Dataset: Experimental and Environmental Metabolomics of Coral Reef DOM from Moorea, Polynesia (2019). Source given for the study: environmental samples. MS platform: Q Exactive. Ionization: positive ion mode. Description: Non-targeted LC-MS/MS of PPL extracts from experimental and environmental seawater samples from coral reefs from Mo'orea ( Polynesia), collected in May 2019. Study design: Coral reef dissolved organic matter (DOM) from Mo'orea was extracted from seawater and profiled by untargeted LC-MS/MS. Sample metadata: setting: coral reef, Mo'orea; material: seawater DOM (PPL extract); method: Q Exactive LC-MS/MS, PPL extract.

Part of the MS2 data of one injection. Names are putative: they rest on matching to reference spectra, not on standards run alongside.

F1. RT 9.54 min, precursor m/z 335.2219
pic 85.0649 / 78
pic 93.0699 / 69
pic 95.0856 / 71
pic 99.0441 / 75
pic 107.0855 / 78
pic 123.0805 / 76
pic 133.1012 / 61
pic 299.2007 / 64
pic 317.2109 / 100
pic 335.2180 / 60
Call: No confident match or formula.

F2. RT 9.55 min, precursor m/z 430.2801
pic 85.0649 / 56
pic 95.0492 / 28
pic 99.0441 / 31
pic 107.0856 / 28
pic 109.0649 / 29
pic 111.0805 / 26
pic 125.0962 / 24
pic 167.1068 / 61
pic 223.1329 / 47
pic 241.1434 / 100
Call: Composition C22H40NO7+; not identified further.
Fragment ions: 85.0649 C5H9O+; 95.0492 C6H7O+; 99.0441 C5H7O2+; 107.0856 C8H11+; 109.0649 C7H9O+; 111.0805 C7H11O+; 125.0962 C8H13O+; 223.1329 C13H19O3+; 241.1434 C13H21O4+

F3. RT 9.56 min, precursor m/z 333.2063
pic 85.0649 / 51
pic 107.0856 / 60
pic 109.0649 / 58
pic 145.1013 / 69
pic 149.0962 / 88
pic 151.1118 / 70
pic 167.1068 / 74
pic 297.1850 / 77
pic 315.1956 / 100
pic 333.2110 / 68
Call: Unknown.

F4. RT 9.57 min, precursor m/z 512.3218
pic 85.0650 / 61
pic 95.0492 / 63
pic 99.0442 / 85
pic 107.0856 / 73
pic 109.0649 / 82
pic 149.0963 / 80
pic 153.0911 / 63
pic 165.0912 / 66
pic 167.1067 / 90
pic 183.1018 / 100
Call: C27H46NO8+; most likely C27H42O8 as [M+NH4]+. No structure assigned.
Fragment ions: 85.0650 C5H9O+; 95.0492 C6H7O+; 99.0442 C5H7O2+; 107.0856 C8H11+; 109.0649 C7H9O+; 153.0911 C9H13O2+; 183.1018 C10H15O3+

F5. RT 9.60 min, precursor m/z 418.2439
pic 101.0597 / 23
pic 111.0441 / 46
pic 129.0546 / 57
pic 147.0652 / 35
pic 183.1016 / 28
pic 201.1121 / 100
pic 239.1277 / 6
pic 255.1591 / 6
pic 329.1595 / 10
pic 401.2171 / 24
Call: Formula C20H32O8, ion [M+NH4]+. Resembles (AA-BD)2 cylic (C1CCCC(=O)OCCCCOC(=O)CCCCC(=O)OCCCCOC1=O) but not peak for peak; possibly an isomer.
Fragment ions: 101.0597 C5H9O2+; 111.0441 C6H7O2+; 129.0546 C6H9O3+; 147.0652 C6H11O4+; 183.1016 C10H15O3+; 201.1121 C10H17O4+; 255.1591 C14H23O4+; 401.2171 C20H33O8+ loss of NH3

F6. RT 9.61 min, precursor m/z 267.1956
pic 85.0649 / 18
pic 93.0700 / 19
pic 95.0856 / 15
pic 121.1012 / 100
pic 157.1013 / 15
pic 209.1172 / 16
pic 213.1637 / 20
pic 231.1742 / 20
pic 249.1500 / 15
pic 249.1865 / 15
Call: Composition C16H27O3+; not identified further.
Fragment ions: 85.0649 C5H9O+; 93.0700 C7H9+; 95.0856 C7H11+; 209.1172 C12H17O3+ loss of C4H10; 213.1637 C16H21+ loss of 3 H2O; 231.1742 C16H23O+ loss of 2 H2O

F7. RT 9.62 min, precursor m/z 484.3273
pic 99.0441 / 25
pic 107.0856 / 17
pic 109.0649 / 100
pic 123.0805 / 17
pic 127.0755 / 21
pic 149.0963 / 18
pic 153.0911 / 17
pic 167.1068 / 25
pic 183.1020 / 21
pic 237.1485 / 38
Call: Composition C26H46NO7+; not identified further.
Fragment ions: 99.0441 C5H7O2+; 107.0856 C8H11+; 109.0649 C7H9O+; 127.0755 C7H11O2+; 153.0911 C9H13O2+; 183.1020 C10H15O3+; 237.1485 C14H21O3+

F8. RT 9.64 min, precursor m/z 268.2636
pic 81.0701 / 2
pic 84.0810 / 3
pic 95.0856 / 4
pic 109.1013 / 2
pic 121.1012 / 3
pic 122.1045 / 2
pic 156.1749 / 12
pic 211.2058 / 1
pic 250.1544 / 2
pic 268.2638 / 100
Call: Composition C17H34NO+; not identified further.
Fragment ions: 81.0701 C6H9+; 84.0810 C5H10N+; 95.0856 C7H11+; 109.1013 C8H13+; 156.1749 C10H22N+; 211.2058 C14H27O+ loss of C3H7N; 268.2638 precursor

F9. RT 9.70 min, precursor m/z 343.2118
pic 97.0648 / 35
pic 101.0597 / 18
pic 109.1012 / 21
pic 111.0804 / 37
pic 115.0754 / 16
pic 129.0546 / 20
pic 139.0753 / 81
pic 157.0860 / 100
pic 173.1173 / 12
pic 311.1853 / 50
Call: Composition C18H31O6+; not identified further.
Fragment ions: 97.0648 C6H9O+; 101.0597 C5H9O2+; 109.1012 C8H13+; 111.0804 C7H11O+; 115.0754 C6H11O2+; 129.0546 C6H9O3+; 139.0753 C8H11O2+; 157.0860 C8H13O3+; 173.1173 C9H17O3+; 311.1853 C17H27O5+ loss of CH4O

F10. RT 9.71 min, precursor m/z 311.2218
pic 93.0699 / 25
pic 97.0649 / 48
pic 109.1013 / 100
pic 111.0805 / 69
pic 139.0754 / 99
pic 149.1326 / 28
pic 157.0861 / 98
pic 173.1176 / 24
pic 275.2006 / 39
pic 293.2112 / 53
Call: Composition C18H31O4+; not identified further.
Fragment ions: 93.0699 C7H9+; 97.0649 C6H9O+; 109.1013 C8H13+; 111.0805 C7H11O+; 139.0754 C8H11O2+; 149.1326 C11H17+; 157.0861 C8H13O3+; 173.1176 C9H17O3+; 275.2006 C18H27O2+ loss of 2 H2O; 293.2112 C18H29O3+ loss of H2O

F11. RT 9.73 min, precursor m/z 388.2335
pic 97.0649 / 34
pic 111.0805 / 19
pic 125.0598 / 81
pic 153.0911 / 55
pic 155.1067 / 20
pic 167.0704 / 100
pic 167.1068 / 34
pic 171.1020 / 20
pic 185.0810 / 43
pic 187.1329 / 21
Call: C19H34NO7+; most likely C19H30O7 as [M+NH4]+. No structure assigned.
Fragment ions: 97.0649 C6H9O+; 111.0805 C7H11O+; 153.0911 C9H13O2+; 155.1067 C9H15O2+; 167.0704 C9H11O3+; 171.1020 C9H15O3+; 185.0810 C9H13O4+; 187.1329 C10H19O3+

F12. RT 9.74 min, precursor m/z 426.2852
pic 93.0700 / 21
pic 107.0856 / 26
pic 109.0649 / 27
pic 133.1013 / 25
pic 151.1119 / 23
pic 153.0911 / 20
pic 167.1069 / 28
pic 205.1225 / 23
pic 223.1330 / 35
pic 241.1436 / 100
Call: C23H40NO6+; most likely C23H36O6 as [M+NH4]+. No structure assigned.
Fragment ions: 93.0700 C7H9+; 107.0856 C8H11+; 109.0649 C7H9O+; 151.1119 C10H15O+; 153.0911 C9H13O2+; 205.1225 C13H17O2+; 223.1330 C13H19O3+; 241.1436 C13H21O4+

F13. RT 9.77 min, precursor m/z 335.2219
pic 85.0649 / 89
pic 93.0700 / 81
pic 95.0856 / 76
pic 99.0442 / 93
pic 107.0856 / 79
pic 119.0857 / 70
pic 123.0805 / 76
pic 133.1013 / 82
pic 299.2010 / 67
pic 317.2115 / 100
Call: Not annotated.

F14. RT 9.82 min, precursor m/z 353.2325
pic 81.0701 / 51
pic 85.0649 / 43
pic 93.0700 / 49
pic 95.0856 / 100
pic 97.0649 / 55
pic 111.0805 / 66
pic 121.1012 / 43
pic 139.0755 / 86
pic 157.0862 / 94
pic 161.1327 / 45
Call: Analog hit: FA 18:2;O3 | [M+H-H2O]+ | delta +42.0106 | +C2H2O. Ion formula C20H33O5+. The link is tentative.
Fragment ions: 81.0701 C6H9+; 93.0700 C7H9+; 95.0856 C7H11+; 97.0649 C6H9O+; 111.0805 C7H11O+; 139.0755 C8H11O2+; 161.1327 C12H17+

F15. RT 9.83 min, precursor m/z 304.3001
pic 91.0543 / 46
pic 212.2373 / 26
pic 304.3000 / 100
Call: Composition C21H38N+; not identified further.
Fragment ions: 91.0543 C7H7+; 212.2373 C14H30N+ loss of C7H8; 304.3000 precursor

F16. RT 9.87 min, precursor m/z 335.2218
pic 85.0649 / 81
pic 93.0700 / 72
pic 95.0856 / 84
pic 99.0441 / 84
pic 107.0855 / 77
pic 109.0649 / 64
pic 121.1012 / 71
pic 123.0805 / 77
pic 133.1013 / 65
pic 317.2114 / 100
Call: No confident match or formula.

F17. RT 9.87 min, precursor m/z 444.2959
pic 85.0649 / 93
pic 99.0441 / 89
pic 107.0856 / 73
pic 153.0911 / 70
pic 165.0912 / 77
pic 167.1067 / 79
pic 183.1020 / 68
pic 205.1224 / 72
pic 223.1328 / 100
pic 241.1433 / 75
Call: Composition C23H42NO7+; not identified further.
Fragment ions: 85.0649 C5H9O+; 99.0441 C5H7O2+; 107.0856 C8H11+; 153.0911 C9H13O2+; 183.1020 C10H15O3+; 205.1224 C13H17O2+; 223.1328 C13H19O3+; 241.1433 C13H21O4+

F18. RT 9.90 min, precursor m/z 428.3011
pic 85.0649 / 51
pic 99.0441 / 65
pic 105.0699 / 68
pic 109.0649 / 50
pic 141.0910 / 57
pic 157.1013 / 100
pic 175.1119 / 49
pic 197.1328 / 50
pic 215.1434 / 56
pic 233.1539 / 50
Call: Best ion formula, uncertain: C23H42NO6+.
Fragment ions: 85.0649 C5H9O+; 99.0441 C5H7O2+; 105.0699 C8H9+; 109.0649 C7H9O+; 141.0910 C8H13O2+; 157.1013 C12H13+; 175.1119 C12H15O+; 197.1328 C15H17+; 215.1434 C15H19O+; 233.1539 C15H21O2+

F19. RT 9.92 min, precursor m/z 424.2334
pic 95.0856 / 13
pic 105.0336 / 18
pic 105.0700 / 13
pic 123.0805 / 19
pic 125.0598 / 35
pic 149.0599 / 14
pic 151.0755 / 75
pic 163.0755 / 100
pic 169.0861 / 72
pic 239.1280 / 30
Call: C22H34NO7+; most likely C22H30O7 as [M+NH4]+. No structure assigned.
Fragment ions: 95.0856 C7H11+; 105.0336 C7H5O+; 105.0700 C8H9+; 149.0599 C9H9O2+; 151.0755 C9H11O2+; 163.0755 C10H11O2+; 169.0861 C9H13O3+; 239.1280 C13H19O4+

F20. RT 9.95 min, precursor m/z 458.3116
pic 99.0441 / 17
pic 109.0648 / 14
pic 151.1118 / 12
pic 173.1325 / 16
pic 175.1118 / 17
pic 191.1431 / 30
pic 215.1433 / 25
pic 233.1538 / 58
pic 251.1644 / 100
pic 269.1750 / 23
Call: C24H44NO7+; most likely C24H40O7 as [M+NH4]+. No structure assigned. Class: Prenol lipids.
Fragment ions: 99.0441 C5H7O2+; 109.0648 C7H9O+; 151.1118 C10H15O+; 173.1325 C13H17+; 175.1118 C12H15O+; 191.1431 C13H19O+; 215.1433 C15H19O+; 233.1538 C15H21O2+; 251.1644 C15H23O3+; 269.1750 C15H25O4+
